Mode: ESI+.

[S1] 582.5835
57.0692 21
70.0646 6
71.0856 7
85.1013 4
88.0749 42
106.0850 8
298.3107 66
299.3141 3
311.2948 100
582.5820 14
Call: Ion formula C37H76NO3+; adduct and structure open. Confidence 0.98. Observed at 10.2 min.
Assigned peaks: 582.5820 = C37H76NO3+ precursor; 311.2948 = C20H39O2+; 298.3107 = C19H40NO+; 85.1013 = C6H13+; 71.0856 = C5H11+; 57.0692 = C4H9+

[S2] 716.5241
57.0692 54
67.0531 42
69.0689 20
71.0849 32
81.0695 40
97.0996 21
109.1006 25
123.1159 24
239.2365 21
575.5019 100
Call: [M+H]+ of PE 34:2, C39H74NO8P (rule-based lipid annotation). Sum composition; the individual chains are not resolved. Observed at 10.5 min.
Assigned peaks: 575.5019 = C37H67O4+; 239.2365 = C16H31O+; 123.1159 = C9H15+; 109.1006 = C8H13+; 81.0695 = C6H9+; 71.0849 = C5H11+; 69.0689 = C5H9+; 67.0531 = C5H7+; 57.0692 = C4H9+

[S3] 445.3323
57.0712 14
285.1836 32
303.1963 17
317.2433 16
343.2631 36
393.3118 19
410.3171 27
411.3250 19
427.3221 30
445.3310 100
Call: Ion formula C28H45O4+; adduct and structure open. Class: Steroids and steroid derivatives. Confidence 0.91. Observed at 11.0 min.
Assigned peaks: 445.3310 = C28H45O4+ precursor; 427.3221 = C28H43O3+ loss of H2O; 410.3171 = C28H42O2+•; 343.2631 = C23H35O2+; 303.1963 = C19H27O3+; 285.1836 = C19H25O2+

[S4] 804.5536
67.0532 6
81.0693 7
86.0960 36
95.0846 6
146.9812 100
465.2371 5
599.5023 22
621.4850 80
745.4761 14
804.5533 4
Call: Likely formula C44H80NO8P ([M+Na]+, ion C44H80NNaO8P+). Confidence 0.95. Observed at 10.3 min.
Assigned peaks: 804.5533 = C44H80NNaO8P+ precursor; 745.4761 = C41H71NaO8P+ loss of C3H9N; 146.9812 = C2H5NaO4P+; 95.0846 = C7H11+; 86.0960 = C5H12N+; 81.0693 = C6H9+; 67.0532 = C5H7+

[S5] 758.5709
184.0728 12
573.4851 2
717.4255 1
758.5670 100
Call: Likely formula C42H80NO8P ([M+H]+, ion C42H81NO8P+). Confidence 0.93. Observed at 10.9 min.
Assigned peaks: 758.5670 = C42H81NO8P+ precursor; 573.4851 = C37H65O4+; 184.0728 = C5H15NO4P+

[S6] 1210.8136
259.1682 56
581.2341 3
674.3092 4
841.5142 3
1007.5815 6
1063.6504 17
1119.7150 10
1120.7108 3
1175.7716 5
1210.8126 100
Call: Not annotated. Observed at 10.9 min.

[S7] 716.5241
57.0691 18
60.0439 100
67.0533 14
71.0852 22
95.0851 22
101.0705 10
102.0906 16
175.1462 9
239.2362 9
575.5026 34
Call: PE 34:2, C39H74NO8P, [M+H]+; phosphatidylethanolamine by its class-specific fragments. Observed at 10.6 min.
Assigned peaks: 575.5026 = C37H67O4+; 239.2362 = C16H31O+; 102.0906 = C5H12NO+; 95.0851 = C7H11+; 71.0852 = C5H11+; 67.0533 = C5H7+; 60.0439 = C2H6NO+; 57.0691 = C4H9+

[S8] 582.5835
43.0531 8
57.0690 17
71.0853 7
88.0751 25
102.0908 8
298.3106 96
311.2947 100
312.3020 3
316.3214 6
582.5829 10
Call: Ion formula C37H76NO3+; adduct and structure open. Confidence 0.98. Observed at 10.3 min.
Assigned peaks: 582.5829 = C37H76NO3+ precursor; 316.3214 = C19H42NO2+; 311.2947 = C20H39O2+; 298.3106 = C19H40NO+; 71.0853 = C5H11+; 57.0690 = C4H9+; 43.0531 = C3H7+

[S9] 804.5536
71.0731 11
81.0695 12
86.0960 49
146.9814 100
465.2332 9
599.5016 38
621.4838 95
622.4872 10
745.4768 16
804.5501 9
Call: Likely formula C44H80NO8P ([M+Na]+, ion C44H80NNaO8P+). Confidence 0.94. Observed at 10.4 min.
Assigned peaks: 804.5501 = C44H80NNaO8P+ precursor; 745.4768 = C41H71NaO8P+ loss of C3H9N; 146.9814 = C2H5NaO4P+; 86.0960 = C5H12N+; 81.0695 = C6H9+

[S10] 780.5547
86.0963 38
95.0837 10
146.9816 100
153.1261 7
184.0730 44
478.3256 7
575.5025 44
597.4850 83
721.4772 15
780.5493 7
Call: Likely formula C42H80NO8P ([M+Na]+, ion C42H80NNaO8P+). Confidence 0.96. Observed at 10.5 min.
Assigned peaks: 780.5493 = C42H80NNaO8P+ precursor; 721.4772 = C39H71NaO8P+ loss of C3H9N; 153.1261 = C10H17O+; 146.9816 = C2H5NaO4P+; 86.0963 = C5H12N+

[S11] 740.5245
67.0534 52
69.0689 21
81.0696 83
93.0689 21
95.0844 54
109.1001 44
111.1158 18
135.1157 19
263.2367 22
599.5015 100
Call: Level 3: PE 36:4 | C41H74NO8P | [M+H]+. Observed at 10.3 min.
Assigned peaks: 599.5015 = C39H67O4+; 263.2367 = C18H31O+; 135.1157 = C10H15+; 111.1158 = C8H15+; 109.1001 = C8H13+; 95.0844 = C7H11+; 93.0689 = C7H9+; 81.0696 = C6H9+; 69.0689 = C5H9+; 67.0534 = C5H7+

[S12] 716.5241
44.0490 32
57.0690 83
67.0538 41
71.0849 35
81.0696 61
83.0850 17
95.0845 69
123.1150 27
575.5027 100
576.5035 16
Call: PE 34:2, C39H74NO8P, [M+H]+; phosphatidylethanolamine by its class-specific fragments. Observed at 10.6 min.
Assigned peaks: 575.5027 = C37H67O4+; 95.0845 = C7H11+; 83.0850 = C6H11+; 81.0696 = C6H9+; 71.0849 = C5H11+; 67.0538 = C5H7+; 57.0690 = C4H9+; 44.0490 = C2H6N+

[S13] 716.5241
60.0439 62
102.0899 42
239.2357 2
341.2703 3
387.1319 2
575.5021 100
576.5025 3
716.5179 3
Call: phosphatidylethanolamine; PE 34:2; C39H74NO8P; [M+H]+. Observed at 10.6 min.
Assigned peaks: 716.5179 = C39H75NO8P+ precursor; 575.5021 = C37H67O4+; 102.0899 = C5H12NO+; 60.0439 = C2H6NO+

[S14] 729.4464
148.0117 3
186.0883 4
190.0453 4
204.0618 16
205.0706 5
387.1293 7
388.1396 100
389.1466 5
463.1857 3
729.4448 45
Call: Not annotated. Observed at 10.9 min.

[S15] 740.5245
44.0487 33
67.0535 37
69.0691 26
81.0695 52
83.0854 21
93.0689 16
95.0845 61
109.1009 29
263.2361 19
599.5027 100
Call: [M+H]+ of PE 36:4, C41H74NO8P (rule-based lipid annotation). Observed at 10.3 min.
Assigned peaks: 599.5027 = C39H67O4+; 263.2361 = C18H31O+; 109.1009 = C8H13+; 95.0845 = C7H11+; 93.0689 = C7H9+; 83.0854 = C6H11+; 81.0695 = C6H9+; 69.0691 = C5H9+; 67.0535 = C5H7+; 44.0487 = C2H6N+

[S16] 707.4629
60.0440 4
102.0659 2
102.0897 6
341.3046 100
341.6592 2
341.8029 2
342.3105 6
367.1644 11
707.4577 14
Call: No confident match or formula. Observed at 11.0 min.

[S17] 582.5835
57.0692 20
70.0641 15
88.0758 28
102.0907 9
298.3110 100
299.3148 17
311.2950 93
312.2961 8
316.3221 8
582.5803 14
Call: Ion formula C37H76NO3+; adduct and structure open. Confidence 0.98. Observed at 10.6 min.
Assigned peaks: 582.5803 = C37H76NO3+ precursor; 316.3221 = C19H42NO2+; 311.2950 = C20H39O2+; 298.3110 = C19H40NO+; 57.0692 = C4H9+

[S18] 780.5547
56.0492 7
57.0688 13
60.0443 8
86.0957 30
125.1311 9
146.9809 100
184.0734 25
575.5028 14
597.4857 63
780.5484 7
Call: Likely formula C42H80NO8P ([M+Na]+, ion C42H80NNaO8P+). Class: Glycerophospholipids. Confidence 0.94. Observed at 10.6 min.
Assigned peaks: 780.5484 = C42H80NNaO8P+ precursor; 146.9809 = C2H5NaO4P+; 125.1311 = C9H17+; 86.0957 = C5H12N+; 60.0443 = C2H6NO+; 57.0688 = C4H9+; 56.0492 = C3H6N+

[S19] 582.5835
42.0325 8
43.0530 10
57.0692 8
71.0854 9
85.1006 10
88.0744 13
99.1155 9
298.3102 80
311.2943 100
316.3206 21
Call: Ion formula C37H76NO3+; adduct and structure open. Confidence 0.95. Observed at 10.7 min.
Assigned peaks: 316.3206 = C19H42NO2+; 311.2943 = C20H39O2+; 298.3102 = C19H40NO+; 99.1155 = C7H15+; 88.0744 = C4H10NO+; 85.1006 = C6H13+; 71.0854 = C5H11+; 57.0692 = C4H9+; 43.0530 = C3H7+; 42.0325 = C2H4N+

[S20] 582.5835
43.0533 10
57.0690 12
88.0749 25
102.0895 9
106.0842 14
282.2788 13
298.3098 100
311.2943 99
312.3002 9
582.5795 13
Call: Ion formula C37H76NO3+; adduct and structure open. Confidence 0.98. Observed at 10.8 min.
Assigned peaks: 582.5795 = C37H76NO3+ precursor; 311.2943 = C20H39O2+; 298.3098 = C19H40NO+; 282.2788 = C18H36NO+; 57.0690 = C4H9+; 43.0533 = C3H7+

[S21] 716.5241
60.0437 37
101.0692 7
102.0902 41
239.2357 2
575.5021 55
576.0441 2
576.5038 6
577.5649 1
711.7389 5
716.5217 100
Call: Level 3: PE 34:2 | C39H74NO8P | [M+H]+. Observed at 10.6 min.
Assigned peaks: 716.5217 = C39H75NO8P+ precursor; 575.5021 = C37H67O4+; 102.0902 = C5H12NO+; 60.0437 = C2H6NO+

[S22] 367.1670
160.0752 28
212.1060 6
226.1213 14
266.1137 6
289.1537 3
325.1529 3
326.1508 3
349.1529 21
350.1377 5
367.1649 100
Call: Likely formula C21H22N2O4 ([M+H]+, ion C21H23N2O4+). Confidence 0.93. Observed at 11.0 min.
Assigned peaks: 367.1649 = C21H23N2O4+ precursor; 350.1377 = C21H20NO4+ loss of NH3; 349.1529 = C21H21N2O3+ loss of H2O; 326.1508 = C20H22O4+•; 325.1529 = C19H21N2O3+ loss of C2H2O; 226.1213 = C15H16NO+; 212.1060 = C14H14NO+; 160.0752 = C10H10NO+
Possible structures for C21H22N2O4 [M+H]+ (probability): Speradine a, CC(=O)C1=C(O)C2C3C4C(=O)N(C)c5cccc(c54)CC3C(C)(C)N2C1=O: 0.22; something else: 0.78

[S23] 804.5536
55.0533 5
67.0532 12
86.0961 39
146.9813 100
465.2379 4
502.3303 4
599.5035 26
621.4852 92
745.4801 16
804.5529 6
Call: Likely formula C44H80NO8P ([M+Na]+, ion C44H80NNaO8P+). Confidence 0.94. Observed at 10.3 min.
Assigned peaks: 804.5529 = C44H80NNaO8P+ precursor; 745.4801 = C41H71NaO8P+ loss of C3H9N; 599.5035 = C39H67O4+; 146.9813 = C2H5NaO4P+; 86.0961 = C5H12N+; 67.0532 = C5H7+; 55.0533 = C4H7+

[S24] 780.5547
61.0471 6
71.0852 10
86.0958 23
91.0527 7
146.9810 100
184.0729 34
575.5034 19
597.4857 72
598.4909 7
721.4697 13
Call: Likely formula C42H80NO8P ([M+Na]+, ion C42H80NNaO8P+). Confidence 0.95. Observed at 10.6 min.
Assigned peaks: 575.5034 = C37H67O4+; 146.9810 = C2H5NaO4P+; 86.0958 = C5H12N+; 71.0852 = C5H11+

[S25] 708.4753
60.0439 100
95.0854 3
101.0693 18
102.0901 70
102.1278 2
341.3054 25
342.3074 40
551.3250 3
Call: No confident match or formula. Observed at 10.9 min.

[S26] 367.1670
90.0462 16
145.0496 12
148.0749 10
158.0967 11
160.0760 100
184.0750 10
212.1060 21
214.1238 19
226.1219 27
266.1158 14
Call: Likely formula C21H22N2O4 ([M+H]+, ion C21H23N2O4+). Confidence 0.91. Observed at 10.9 min.
Assigned peaks: 266.1158 = C17H16NO2+; 226.1219 = C15H16NO+; 212.1060 = C14H14NO+; 184.0750 = C12H10NO+; 160.0760 = C10H10NO+; 158.0967 = C11H12N+; 148.0749 = C9H10NO+; 145.0496 = C6H9O4+; 90.0462 = C7H6+•

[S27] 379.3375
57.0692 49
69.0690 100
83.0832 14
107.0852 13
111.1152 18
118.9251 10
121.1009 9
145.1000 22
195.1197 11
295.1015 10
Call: Ion formula C28H43+; adduct and structure open. Class: Steroids and steroid derivatives. Confidence 0.99. Observed at 10.6 min.
Assigned peaks: 145.1000 = C11H13+; 121.1009 = C9H13+; 107.0852 = C8H11+; 69.0690 = C5H9+; 57.0692 = C4H9+
Possible structures (probability): Ergosterol, CC(C)C(C)C=CC(C)C1CCC2C3=CC=C4CC(O)CCC4(C)C3CCC21C as [M+H-H2O]+: 0.30; CC1=C(C=CC2=CCCC3(C)C2CCC3C(C)C=CC(C)C(C)C)CC(O)CC1 as [M+H-H2O]+: 0.04; 5alpha-ergosta-7,22-diene-3beta,5-diol, CC(C)C(C)C=CC(C)C1CCC2C3=CCC4(O)CC(O)CCC4(C)C3CCC21C as [M+H-2H2O]+: 0.04; CC(C)C(C)C=CC(C)C1CCC2C3C(O)C=C4CC(O)CCC4(C)C3CCC12C as [M+H-2H2O]+: 0.04; something else: 0.58

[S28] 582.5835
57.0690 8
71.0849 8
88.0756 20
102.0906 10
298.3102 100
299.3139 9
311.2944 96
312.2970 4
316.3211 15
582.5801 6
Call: Ion formula C37H76NO3+; adduct and structure open. Confidence 0.95. Observed at 10.5 min.
Assigned peaks: 582.5801 = C37H76NO3+ precursor; 316.3211 = C19H42NO2+; 311.2944 = C20H39O2+; 298.3102 = C19H40NO+; 102.0906 = C5H12NO+; 88.0756 = C4H10NO+; 71.0849 = C5H11+; 57.0690 = C4H9+

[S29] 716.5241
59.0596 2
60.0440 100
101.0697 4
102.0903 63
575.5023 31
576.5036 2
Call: Level 3: PE 34:2 | C39H74NO8P | [M+H]+. Only the total of carbons and double bonds is known. Observed at 10.7 min.
Assigned peaks: 575.5023 = C37H67O4+; 102.0903 = C5H12NO+; 60.0440 = C2H6NO+

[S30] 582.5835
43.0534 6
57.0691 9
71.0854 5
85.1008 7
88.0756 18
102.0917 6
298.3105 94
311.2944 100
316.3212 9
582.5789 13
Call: Ion formula C37H76NO3+; adduct and structure open. Confidence 0.98. Observed at 10.4 min.
Assigned peaks: 582.5789 = C37H76NO3+ precursor; 316.3212 = C19H42NO2+; 311.2944 = C20H39O2+; 298.3105 = C19H40NO+; 85.1008 = C6H13+; 71.0854 = C5H11+; 57.0691 = C4H9+; 43.0534 = C3H7+

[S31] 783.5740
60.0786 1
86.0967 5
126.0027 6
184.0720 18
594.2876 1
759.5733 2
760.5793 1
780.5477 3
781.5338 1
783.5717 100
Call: No annotation. Observed at 10.6 min.

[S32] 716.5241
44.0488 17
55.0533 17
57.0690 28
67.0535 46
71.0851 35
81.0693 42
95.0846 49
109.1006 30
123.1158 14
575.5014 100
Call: Fragments are those of a phosphatidylethanolamine. Mass fits PE 34:2, C39H74NO8P, as [M+H]+. Only the total of carbons and double bonds is known. Observed at 10.5 min.
Assigned peaks: 575.5014 = C37H67O4+; 123.1158 = C9H15+; 109.1006 = C8H13+; 95.0846 = C7H11+; 81.0693 = C6H9+; 71.0851 = C5H11+; 67.0535 = C5H7+; 57.0690 = C4H9+; 55.0533 = C4H7+; 44.0488 = C2H6N+

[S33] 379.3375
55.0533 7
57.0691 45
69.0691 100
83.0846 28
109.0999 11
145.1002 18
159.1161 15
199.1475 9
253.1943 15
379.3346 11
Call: Ion formula C28H43+; adduct and structure open. Confidence 1.00. Observed at 10.4 min.
Assigned peaks: 379.3346 = C28H43+ precursor; 253.1943 = C19H25+; 199.1475 = C15H19+; 159.1161 = C12H15+; 145.1002 = C11H13+; 109.0999 = C8H13+; 83.0846 = C6H11+; 69.0691 = C5H9+; 57.0691 = C4H9+; 55.0533 = C4H7+
Possible structures (probability): Ergosterol, CC(C)C(C)C=CC(C)C1CCC2C3=CC=C4CC(O)CCC4(C)C3CCC21C as [M+H-H2O]+: 0.26; CC(C)C(C)C=CC(C)C1CCC2C3C(O)C=C4CC(O)CCC4(C)C3CCC12C as [M+H-2H2O]+: 0.08; CC1=C(C=CC2=CCCC3(C)C2CCC3C(C)C=CC(C)C(C)C)CC(O)CC1 as [M+H-H2O]+: 0.04; ergosta-7,22-diene-3beta,6beta-diol, CC(C)C(C)C=CC(C)C1CCC2C3=CC(O)C4CC(O)CCC4(C)C3CCC21C as [M+H-2H2O]+: 0.03; something else: 0.59

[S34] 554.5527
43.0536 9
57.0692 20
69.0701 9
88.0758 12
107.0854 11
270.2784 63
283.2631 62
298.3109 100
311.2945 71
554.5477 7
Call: Ion formula C35H72NO3+; adduct and structure open. Confidence 0.99. Observed at 10.2 min.
Assigned peaks: 554.5477 = C35H72NO3+ precursor; 311.2945 = C20H39O2+; 298.3109 = C19H40NO+; 283.2631 = C18H35O2+; 270.2784 = C17H36NO+; 107.0854 = C8H11+; 69.0701 = C5H9+; 57.0692 = C4H9+; 43.0536 = C3H7+

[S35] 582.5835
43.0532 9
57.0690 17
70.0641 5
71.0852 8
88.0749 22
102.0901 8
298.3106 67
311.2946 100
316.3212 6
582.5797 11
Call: Ion formula C37H76NO3+; adduct and structure open. Confidence 0.98. Observed at 10.3 min.
Assigned peaks: 582.5797 = C37H76NO3+ precursor; 316.3212 = C19H42NO2+; 311.2946 = C20H39O2+; 298.3106 = C19H40NO+; 71.0852 = C5H11+; 57.0690 = C4H9+; 43.0532 = C3H7+

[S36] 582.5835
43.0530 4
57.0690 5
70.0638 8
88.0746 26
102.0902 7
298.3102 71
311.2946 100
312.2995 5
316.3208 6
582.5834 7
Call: Ion formula C37H76NO3+; adduct and structure open. Confidence 0.98. Observed at 10.5 min.
Assigned peaks: 582.5834 = C37H76NO3+ precursor; 316.3208 = C19H42NO2+; 311.2946 = C20H39O2+; 298.3102 = C19H40NO+; 57.0690 = C4H9+; 43.0530 = C3H7+

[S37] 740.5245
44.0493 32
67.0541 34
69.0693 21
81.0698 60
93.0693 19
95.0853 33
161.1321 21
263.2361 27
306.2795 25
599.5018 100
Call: PE 36:4, C41H74NO8P, [M+H]+; phosphatidylethanolamine by its class-specific fragments. Only the total of carbons and double bonds is known. Observed at 10.3 min.
Assigned peaks: 599.5018 = C39H67O4+; 306.2795 = C20H36NO+; 263.2361 = C18H31O+; 161.1321 = C12H17+; 95.0853 = C7H11+; 93.0693 = C7H9+; 81.0698 = C6H9+; 69.0693 = C5H9+; 67.0541 = C5H7+; 44.0493 = C2H6N+

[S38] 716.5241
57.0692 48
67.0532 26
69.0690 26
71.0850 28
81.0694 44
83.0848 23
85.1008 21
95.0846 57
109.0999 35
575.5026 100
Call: Fragments are those of a phosphatidylethanolamine. Mass fits PE 34:2, C39H74NO8P, as [M+H]+. Observed at 10.4 min.
Assigned peaks: 575.5026 = C37H67O4+; 109.0999 = C8H13+; 95.0846 = C7H11+; 85.1008 = C6H13+; 83.0848 = C6H11+; 81.0694 = C6H9+; 71.0850 = C5H11+; 69.0690 = C5H9+; 67.0532 = C5H7+; 57.0692 = C4H9+

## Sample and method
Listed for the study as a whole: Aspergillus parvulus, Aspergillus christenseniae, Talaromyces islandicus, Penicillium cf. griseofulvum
Instrument: 6545 Q-TOF LC/MS
Study design: Screening of filamentous fungi for production of quinones (toluquinone, terreic acid, anthraquinones) on several agar and liquid media. Extracts of colonies, agar or supernatant were analysed by UHPLC-DAD-QTOF MS to see which strains and media yield the quinones.
Study: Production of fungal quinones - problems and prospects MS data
Tags: Penicillium, quinones, toluquinone, terreic acid, anthraquinones
MassIVE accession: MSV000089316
